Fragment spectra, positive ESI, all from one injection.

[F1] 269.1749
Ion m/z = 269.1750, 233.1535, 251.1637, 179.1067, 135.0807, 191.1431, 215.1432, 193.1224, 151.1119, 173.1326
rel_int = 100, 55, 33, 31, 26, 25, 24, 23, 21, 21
Ion C15H25O4+, likely [M+H]+ of C15H24O4; structure open. Observed at 3.3 min.
Chance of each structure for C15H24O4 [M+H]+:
Deoxydihydro-artemisinin, CC1CCC2C(C)C(O)OC3OC4(C)CCC1C32O4, p=0.07
CC1CCC2C(C)COC3OC4(C)CCC1C32OO4, p=0.03
other, p=0.90

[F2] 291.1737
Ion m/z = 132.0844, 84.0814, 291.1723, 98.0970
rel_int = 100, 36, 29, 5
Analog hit: Met-Leu | CSCCC(N)C(=O)NC(CC(C)C)C(=O)O | [M+H]+ | delta +28.0313 | +C2H4. 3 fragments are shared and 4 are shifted. So [M+H]+ of C13H26N2O3S. The formula is firmer than the structure. Observed at 3.1 min.

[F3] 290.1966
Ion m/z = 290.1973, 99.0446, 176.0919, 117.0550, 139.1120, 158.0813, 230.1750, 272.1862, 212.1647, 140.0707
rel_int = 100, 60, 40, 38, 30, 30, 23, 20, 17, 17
Composition C14H28NO5+; not identified further. Observed at 3.7 min.

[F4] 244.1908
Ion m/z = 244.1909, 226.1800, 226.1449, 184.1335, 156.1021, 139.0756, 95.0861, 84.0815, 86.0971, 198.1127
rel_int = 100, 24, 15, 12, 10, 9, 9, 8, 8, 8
Ion C13H26NO3+, likely [M+H]+ of C13H25NO3; structure open. Observed at 3.1 min.

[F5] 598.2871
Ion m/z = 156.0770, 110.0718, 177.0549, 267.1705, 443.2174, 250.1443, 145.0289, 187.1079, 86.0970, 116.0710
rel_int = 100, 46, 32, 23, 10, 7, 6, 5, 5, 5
Unassigned. Observed at 3.4 min.

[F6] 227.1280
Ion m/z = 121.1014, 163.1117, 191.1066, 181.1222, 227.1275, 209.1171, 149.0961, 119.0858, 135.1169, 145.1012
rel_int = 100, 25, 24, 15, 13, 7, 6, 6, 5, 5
Composition C12H19O4+; not identified further. Observed at 3.7 min.

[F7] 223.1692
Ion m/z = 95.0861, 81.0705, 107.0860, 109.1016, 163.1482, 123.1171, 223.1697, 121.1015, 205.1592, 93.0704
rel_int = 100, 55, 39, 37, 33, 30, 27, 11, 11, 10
Composition C14H23O2+; not identified further. Observed at 3.6 min.

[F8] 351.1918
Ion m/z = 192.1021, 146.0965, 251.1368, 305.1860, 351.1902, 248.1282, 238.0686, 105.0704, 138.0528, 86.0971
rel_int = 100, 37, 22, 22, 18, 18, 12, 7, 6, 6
Ion C18H27N2O5+, likely [M+H]+ of C18H26N2O5; structure open. Likely class: Carboxylic acids and derivatives. Observed at 3.8 min.
Chance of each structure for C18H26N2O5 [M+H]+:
CC(C)CC(NC(=O)C(C)NC(Cc1ccccc1)C(=O)O)C(=O)O (in silico), p=0.07
CCC(C)C(NC(=O)C(C)NC(Cc1ccccc1)C(=O)O)C(=O)O (in silico), p=0.06
other, p=0.87

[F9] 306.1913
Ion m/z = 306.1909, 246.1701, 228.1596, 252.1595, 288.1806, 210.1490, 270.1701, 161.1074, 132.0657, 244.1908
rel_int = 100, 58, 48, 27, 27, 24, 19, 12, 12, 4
Ion C14H28NO6+, likely [M+H]+ of C14H27NO6; structure open. Observed at 3.2 min.

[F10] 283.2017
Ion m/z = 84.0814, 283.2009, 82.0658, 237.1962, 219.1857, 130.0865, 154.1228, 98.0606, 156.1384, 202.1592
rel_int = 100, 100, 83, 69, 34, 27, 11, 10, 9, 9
Composition C15H27N2O3+; not identified further. Likely class: Carboxylic acids and derivatives. Observed at 3.6 min.

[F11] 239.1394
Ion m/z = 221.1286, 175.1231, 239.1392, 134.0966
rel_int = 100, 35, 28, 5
Ion C12H19N2O3+, likely [M+H]+ of C12H18N2O3; structure open. Observed at 3.2 min.

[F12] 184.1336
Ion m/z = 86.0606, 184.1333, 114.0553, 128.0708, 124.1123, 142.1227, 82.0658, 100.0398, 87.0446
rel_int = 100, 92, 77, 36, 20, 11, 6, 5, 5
Composition C10H18NO2+; not identified further. Observed at 3.2 min.

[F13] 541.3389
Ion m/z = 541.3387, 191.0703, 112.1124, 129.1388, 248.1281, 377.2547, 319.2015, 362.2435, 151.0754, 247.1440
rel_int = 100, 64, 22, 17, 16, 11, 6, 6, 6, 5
Ion C30H45N4O5+, likely [M+H]+ of C30H44N4O5; structure open. Observed at 3.6 min.

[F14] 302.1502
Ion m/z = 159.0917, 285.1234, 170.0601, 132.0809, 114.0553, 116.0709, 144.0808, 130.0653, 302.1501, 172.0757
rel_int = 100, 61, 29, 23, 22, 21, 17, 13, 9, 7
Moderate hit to trp-pro, NC(Cc1c[nH]c2ccccc12)C(=O)N1CCCC1C(=O)O; C16H19N3O3 as [M+H]+. The formula is firmer than the structure. (Carboxylic acids and derivatives). Observed at 3.5 min.

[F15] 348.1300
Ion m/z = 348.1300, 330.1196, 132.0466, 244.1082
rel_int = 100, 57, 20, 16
Not annotated. Observed at 3.2 min.

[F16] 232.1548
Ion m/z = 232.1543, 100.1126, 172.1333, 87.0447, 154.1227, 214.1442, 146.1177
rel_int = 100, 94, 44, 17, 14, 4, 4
Composition C11H22NO4+; not identified further. Likely class: Carboxylic acids and derivatives. Observed at 3.1 min.

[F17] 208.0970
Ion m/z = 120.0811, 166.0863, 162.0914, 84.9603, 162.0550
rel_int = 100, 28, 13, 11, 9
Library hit: N-acetylphenylalanine; C11H13NO3; [M+H]+; CC(=O)NC(Cc1ccccc1)C(=O)O. Compound class: Organic acids and derivatives > Carboxylic acids and derivatives. Observed at 3.8 min.

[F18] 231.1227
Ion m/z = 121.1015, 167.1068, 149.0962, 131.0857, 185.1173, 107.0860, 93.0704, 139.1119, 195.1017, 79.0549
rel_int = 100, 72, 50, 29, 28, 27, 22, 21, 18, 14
Composition C11H19O5+; not identified further. Observed at 3.7 min.

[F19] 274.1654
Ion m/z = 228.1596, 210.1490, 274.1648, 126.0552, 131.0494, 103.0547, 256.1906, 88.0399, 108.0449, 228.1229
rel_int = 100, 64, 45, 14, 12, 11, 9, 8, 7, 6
Ion C13H24NO5+, likely [M+H]+ of C13H23NO5; structure open. Likely class: Carboxylic acids and derivatives. Observed at 3.2 min.

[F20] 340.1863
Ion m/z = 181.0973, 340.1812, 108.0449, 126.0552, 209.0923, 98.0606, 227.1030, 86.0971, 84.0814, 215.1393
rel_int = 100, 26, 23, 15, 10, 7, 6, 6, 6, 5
Ion C16H26N3O5+, likely [M+H]+ of C16H25N3O5; structure open. Likely class: Carboxylic acids and derivatives. Observed at 3.3 min.

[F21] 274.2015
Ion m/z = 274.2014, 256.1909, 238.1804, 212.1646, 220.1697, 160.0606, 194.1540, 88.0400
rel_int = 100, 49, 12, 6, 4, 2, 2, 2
Ion C14H28NO4+, likely [M+H]+ of C14H27NO4; structure open. Observed at 3.5 min.

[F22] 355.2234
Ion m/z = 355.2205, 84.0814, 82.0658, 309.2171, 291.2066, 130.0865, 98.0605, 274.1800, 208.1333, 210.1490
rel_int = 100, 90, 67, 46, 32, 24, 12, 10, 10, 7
Unknown. Observed at 3.6 min.

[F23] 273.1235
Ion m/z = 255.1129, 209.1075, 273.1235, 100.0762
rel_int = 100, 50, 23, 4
Ion C15H17N2O3+, likely [M+H]+ of C15H16N2O3; structure open. Likely class: Carboxylic acids and derivatives. Observed at 3.4 min.

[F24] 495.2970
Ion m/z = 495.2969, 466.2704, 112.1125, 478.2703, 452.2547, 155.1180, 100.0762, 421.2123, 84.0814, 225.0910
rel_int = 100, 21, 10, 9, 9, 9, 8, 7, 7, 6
Ion C28H39N4O4+, likely [M+H]+ of C28H38N4O4; structure open. Likely class: Macrolactams. Observed at 3.3 min.
Chance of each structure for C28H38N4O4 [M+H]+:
O=C1CC2NCCCNCCCCN(CCCN1)C(=O)CCc1ccc(O)c(c1)Oc1ccc2cc1 (in silico), p=0.18
other, p=0.82

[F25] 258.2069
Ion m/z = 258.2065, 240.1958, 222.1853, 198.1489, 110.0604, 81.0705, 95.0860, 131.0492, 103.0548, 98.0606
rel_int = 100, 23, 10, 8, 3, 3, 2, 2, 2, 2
Ion C14H28NO3+, likely [M+H]+ of C14H27NO3; structure open. Observed at 3.6 min.
Chance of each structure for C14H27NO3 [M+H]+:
CC1NC(CCCCCCCC(=O)O)CCC1O, p=0.15
other, p=0.85

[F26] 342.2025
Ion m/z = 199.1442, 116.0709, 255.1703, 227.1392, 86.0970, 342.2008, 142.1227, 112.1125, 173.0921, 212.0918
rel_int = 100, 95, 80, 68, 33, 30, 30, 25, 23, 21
Ion C16H28N3O5+, likely [M+H]+ of C16H27N3O5; structure open. Observed at 3.5 min.

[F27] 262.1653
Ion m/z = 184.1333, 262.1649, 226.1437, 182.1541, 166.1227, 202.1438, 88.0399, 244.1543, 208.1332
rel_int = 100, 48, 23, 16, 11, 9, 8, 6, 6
Composition C12H24NO5+; not identified further. Observed at 3.1 min.

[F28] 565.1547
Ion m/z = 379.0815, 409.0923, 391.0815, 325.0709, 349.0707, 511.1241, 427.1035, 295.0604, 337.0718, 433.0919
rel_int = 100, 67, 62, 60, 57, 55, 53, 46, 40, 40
No annotation. Observed at 3.7 min.

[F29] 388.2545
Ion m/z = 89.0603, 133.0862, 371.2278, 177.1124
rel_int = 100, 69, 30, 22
Best structure, with high confidence: Octaethylene glycol, OCCOCCOCCOCCOCCOCCOCCOCCO (C16H34O9, [M+NH4]+). Likely class: Organooxygen compounds. Observed at 3.3 min.
Chance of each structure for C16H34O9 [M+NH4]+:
Octaethylene glycol, OCCOCCOCCOCCOCCOCCOCCOCCO, p=0.91
other, p=0.09

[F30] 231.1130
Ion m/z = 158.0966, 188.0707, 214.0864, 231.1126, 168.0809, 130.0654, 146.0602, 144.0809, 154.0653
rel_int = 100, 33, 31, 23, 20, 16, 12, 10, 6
[M+H]+ of Tetrahydroharman-3-carboxylic acid (C13H14N2O2); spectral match. CC1NC(C(=O)O)Cc2c1[nH]c1ccccc21. Class: Harmala alkaloids. Observed at 3.3 min.

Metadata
Organism or sample type: Mus musculus
Acquired on: Q Exactive
Preparation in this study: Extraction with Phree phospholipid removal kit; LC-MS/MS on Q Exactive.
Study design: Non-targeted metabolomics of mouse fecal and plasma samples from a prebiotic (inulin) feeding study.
Run details: treatment: inulin prebiotic; extract: Phree phospholipid removal kit; material: feces
Title: Plasma and Fecal Samples
